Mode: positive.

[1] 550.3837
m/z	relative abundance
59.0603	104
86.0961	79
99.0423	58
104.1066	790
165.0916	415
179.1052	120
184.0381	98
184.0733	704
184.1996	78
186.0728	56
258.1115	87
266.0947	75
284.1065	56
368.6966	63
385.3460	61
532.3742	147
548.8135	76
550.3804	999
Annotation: Lipid: LPC 20:1 (C28H56NO7P, [M+H]+). tR 7.5 min.
Annotated peaks: 86.0961 C5H12N+; 104.1066 C5H14NO+; 165.0916 C10H13O2+; 184.0733 C5H15NO4P+; 385.3460 C27H45O+; 532.3742 C28H55NO6P+ (H2O lost); 550.3804 C28H57NO7P+ (precursor)

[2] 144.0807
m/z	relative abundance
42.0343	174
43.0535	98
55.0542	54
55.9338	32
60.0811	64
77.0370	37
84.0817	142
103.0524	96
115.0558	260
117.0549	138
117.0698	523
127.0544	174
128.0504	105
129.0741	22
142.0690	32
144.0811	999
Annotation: Ion formula C10H10N+; adduct and structure open. tR 7.8 min.
Annotated peaks: 42.0343 C2H4N+; 55.0542 C4H7+ (C6H3N lost); 117.0698 C9H9+ (HCN lost); 127.0544 C10H7+ (NH3 lost); 144.0811 C10H10N+ (precursor)

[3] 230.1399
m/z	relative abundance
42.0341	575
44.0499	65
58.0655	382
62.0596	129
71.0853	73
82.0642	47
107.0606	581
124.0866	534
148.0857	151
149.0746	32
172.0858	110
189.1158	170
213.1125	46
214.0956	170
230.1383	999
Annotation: Ion formula C12H16N5+; adduct and structure open. tR 7.9 min.
Annotated peaks: 42.0341 C2H4N+; 44.0499 C2H6N+; 58.0655 C3H8N+; 71.0853 C5H11+; 82.0642 C5H8N+; 107.0606 C6H7N2+; 124.0866 C6H10N3+; 172.0858 C10H10N3+ (C2H6N2 lost); 213.1125 C12H13N4+ (NH3 lost); 230.1383 C12H16N5+ (precursor)

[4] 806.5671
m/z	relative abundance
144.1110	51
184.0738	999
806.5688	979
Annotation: Lipid: PC 38:6 (C46H80NO8P, [M+H]+). Sum composition; the individual chains are not resolved. tR 7.9 min.
Annotated peaks: 184.0738 C5H15NO4P+; 806.5688 C46H81NO8P+ (precursor)

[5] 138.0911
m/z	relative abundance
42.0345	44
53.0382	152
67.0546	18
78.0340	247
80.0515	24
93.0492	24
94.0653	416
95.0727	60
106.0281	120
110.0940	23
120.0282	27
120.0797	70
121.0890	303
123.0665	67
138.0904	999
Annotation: Ion C8H12NO+, likely [M+H]+ of C8H11NO; structure open. tR 7.9 min.
Annotated peaks: 42.0345 C2H4N+ (C6H8O lost); 53.0382 C4H5+ (C4H7NO lost); 67.0546 C5H7+ (C3H5NO lost); 78.0340 C5H4N+ (C3H8O lost); 94.0653 C6H8N+ (C2H4O lost); 120.0797 C8H10N+ (H2O lost); 121.0890 C8H11N+•; 138.0904 C8H12NO+ (precursor)

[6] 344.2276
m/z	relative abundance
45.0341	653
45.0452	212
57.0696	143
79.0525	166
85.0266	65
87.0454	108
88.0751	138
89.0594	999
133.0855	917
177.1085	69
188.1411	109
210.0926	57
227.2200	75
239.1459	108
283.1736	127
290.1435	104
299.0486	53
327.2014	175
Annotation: heptaethylene glycol, OCCOCCOCCOCCOCCOCCOCCO; C14H30O8, [M+NH4]+. No standard was run. Likely class: Organooxygen compounds. tR 8.1 min.
Annotated peaks: 45.0341 C2H5O+; 57.0696 C4H9+; 89.0594 C4H9O2+; 133.0855 C6H13O3+; 283.1736 C12H27O7+ (C2H7NO lost); 327.2014 C14H31O8+ (NH3 lost)
Structure candidates for C14H30O8 [M+NH4]+, most likely first: heptaethylene glycol, OCCOCCOCCOCCOCCOCCOCCO, p=93%; none of these, p=7%

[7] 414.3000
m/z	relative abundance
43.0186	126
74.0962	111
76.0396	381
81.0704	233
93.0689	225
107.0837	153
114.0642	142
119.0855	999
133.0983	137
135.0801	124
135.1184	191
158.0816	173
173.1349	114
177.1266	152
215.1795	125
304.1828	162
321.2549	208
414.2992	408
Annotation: Ion formula C26H40NO3+; adduct and structure open. Likely class: Steroids and steroid derivatives. tR 8.4 min.
Annotated peaks: 43.0186 C2H3O+; 74.0962 C4H12N+; 76.0396 C2H6NO2+; 81.0704 C6H9+; 93.0689 C7H9+; 119.0855 C9H11+; 135.0801 C9H11O+; 158.0816 C7H12NO3+; 177.1266 C12H17O+; 215.1795 C16H23+; 414.2992 C26H40NO3+ (precursor)
Structure candidates for C26H41NO4 [M+H-H2O]+, most likely first: CC(CCC(=O)NCC(=O)O)C1CCC2C3CC=C4CC(O)CCC4(C)C3CCC12C, p=21%; none of these, p=79%

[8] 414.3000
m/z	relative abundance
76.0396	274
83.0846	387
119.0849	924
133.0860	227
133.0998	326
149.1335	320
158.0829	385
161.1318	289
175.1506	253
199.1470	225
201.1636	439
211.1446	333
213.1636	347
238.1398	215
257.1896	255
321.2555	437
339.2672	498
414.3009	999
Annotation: Ion formula C26H40NO3+; adduct and structure open. Likely class: Steroids and steroid derivatives. tR 9.0 min.
Annotated peaks: 76.0396 C2H6NO2+; 83.0846 C6H11+; 119.0849 C9H11+; 161.1318 C12H17+; 199.1470 C15H19+; 201.1636 C15H21+; 213.1636 C16H21+; 257.1896 C18H25O+; 321.2555 C24H33+ (C2H7NO3 lost); 339.2672 C24H35O+ (C2H5NO2 lost); 414.3009 C26H40NO3+ (precursor)
Structure candidates for C26H41NO4 [M+H-H2O]+, most likely first: CC(CCC(=O)NCC(=O)O)C1CCC2C3CC=C4CC(O)CCC4(C)C3CCC12C, p=30%; none of these, p=70%

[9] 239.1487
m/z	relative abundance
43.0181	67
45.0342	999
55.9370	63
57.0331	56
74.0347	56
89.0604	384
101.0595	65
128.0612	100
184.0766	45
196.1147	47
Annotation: Ion C10H23O6+, likely [M+H]+ of C10H22O6; structure open. tR 9.4 min.
Annotated peaks: 43.0181 C2H3O+; 45.0342 C2H5O+; 57.0331 C3H5O+; 89.0604 C4H9O2+; 101.0595 C5H9O2+
Structure candidates for C10H22O6 [M+H]+, most likely first: pentaethylene glycol, OCCOCCOCCOCCOCCO, p=30%; none of these, p=70%

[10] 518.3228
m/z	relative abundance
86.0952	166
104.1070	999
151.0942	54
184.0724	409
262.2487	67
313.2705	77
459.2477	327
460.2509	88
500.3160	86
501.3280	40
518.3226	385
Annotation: C24H50NO7P, [M+Na]+: LPC 16:0 or an isomer (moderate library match). Class: lysophosphatidylcholine. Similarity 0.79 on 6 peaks. tR 9.8 min.
Annotated peaks: 104.1070 C5H14NO+; 459.2477 C21H41NaO7P+ (C3H9N lost); 518.3226 C24H50NNaO7P+ (precursor)

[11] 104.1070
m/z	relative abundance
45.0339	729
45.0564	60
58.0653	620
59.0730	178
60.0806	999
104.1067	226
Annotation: [M]+, C5H14NO, C[N+](C)(C)CCO, Choline [level 2]. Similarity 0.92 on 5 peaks. May be an in-source fragment of scan 10. tR 9.8 min.
Annotated peaks: 45.0339 C2H5O+ (C3H9N lost); 58.0653 C3H8N+ dimethyliminium; 60.0806 C3H10N+ protonated trimethylamine; 104.1067 C5H14NO+ (precursor)

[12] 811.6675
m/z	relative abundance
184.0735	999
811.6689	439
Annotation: [M+H]+ of SM 42:3;O2, C47H91N2O6P. tR 10.1 min.
Annotated peaks: 184.0735 C5H15NO4P+; 811.6689 C47H92N2O6P+ (precursor)

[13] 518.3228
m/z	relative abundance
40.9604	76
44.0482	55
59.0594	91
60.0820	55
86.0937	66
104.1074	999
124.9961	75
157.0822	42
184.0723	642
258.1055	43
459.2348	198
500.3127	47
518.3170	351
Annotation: Lipid: LPC 18:3 (C26H48NO7P, [M+H]+). Double-bond position and branching are not determined. tR 10.3 min.
Annotated peaks: 104.1074 C5H14NO+; 184.0723 C5H15NO4P+; 500.3127 C26H47NO6P+ (H2O lost)

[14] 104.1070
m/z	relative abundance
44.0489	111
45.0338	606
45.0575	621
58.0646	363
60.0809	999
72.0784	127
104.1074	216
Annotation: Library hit: Choline; C5H14NO; [M]+; C[N+](C)(C)CCO. Class: Organic nitrogen compounds > Organonitrogen compounds. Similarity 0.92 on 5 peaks. tR 10.4 min.
Annotated peaks: 44.0489 C2H6N+ (C3H8O lost); 45.0338 C2H5O+ (C3H9N lost); 58.0646 C3H8N+ dimethyliminium; 60.0809 C3H10N+ protonated trimethylamine; 104.1074 C5H14NO+ (precursor)

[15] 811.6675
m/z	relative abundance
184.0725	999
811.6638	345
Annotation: SM 42:3;O2, C47H91N2O6P, [M+H]+; sphingomyelin by its class-specific fragments. tR 10.4 min.
Annotated peaks: 184.0725 C5H15NO4P+; 811.6638 C47H92N2O6P+ (precursor)

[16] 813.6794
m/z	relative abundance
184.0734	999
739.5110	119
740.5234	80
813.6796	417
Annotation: Level 3: SM 42:2;O2 | C47H93N2O6P | [M+H]+. Sum composition; the individual chains are not resolved. tR 10.6 min.
Annotated peaks: 184.0734 C5H15NO4P+; 813.6796 C47H94N2O6P+ (precursor)

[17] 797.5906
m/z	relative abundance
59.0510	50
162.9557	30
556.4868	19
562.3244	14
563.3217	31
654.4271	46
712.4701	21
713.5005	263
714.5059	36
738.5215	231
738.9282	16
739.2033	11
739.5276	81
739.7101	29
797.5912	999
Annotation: No annotation. tR 10.7 min.

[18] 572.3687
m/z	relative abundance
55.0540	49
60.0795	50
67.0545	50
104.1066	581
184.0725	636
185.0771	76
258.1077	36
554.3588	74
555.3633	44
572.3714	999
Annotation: Level 3: LPC 22:4 | C30H54NO7P | [M+H]+. tR 11.9 min.
Annotated peaks: 55.0540 C4H7+; 67.0545 C5H7+; 104.1066 C5H14NO+; 184.0725 C5H15NO4P+; 554.3588 C30H53NO6P+ (H2O lost); 572.3714 C30H55NO7P+ (precursor)

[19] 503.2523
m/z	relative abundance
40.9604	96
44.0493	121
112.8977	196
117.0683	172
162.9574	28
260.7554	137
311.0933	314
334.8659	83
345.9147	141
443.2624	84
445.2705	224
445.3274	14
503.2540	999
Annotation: No confident match or formula. tR 12.0 min.

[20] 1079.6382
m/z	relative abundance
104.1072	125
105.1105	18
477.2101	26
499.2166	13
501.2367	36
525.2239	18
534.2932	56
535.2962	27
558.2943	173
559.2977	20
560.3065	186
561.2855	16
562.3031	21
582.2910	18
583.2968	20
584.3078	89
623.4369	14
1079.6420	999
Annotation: Unknown. tR 12.1 min.

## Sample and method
Sample origin: Homo sapiens
MS platform: 6545 Q-TOF LC/MS
Study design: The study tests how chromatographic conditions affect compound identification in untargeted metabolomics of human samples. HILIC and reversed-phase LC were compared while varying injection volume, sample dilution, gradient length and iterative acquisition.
Dose: 10 uL injection
Study: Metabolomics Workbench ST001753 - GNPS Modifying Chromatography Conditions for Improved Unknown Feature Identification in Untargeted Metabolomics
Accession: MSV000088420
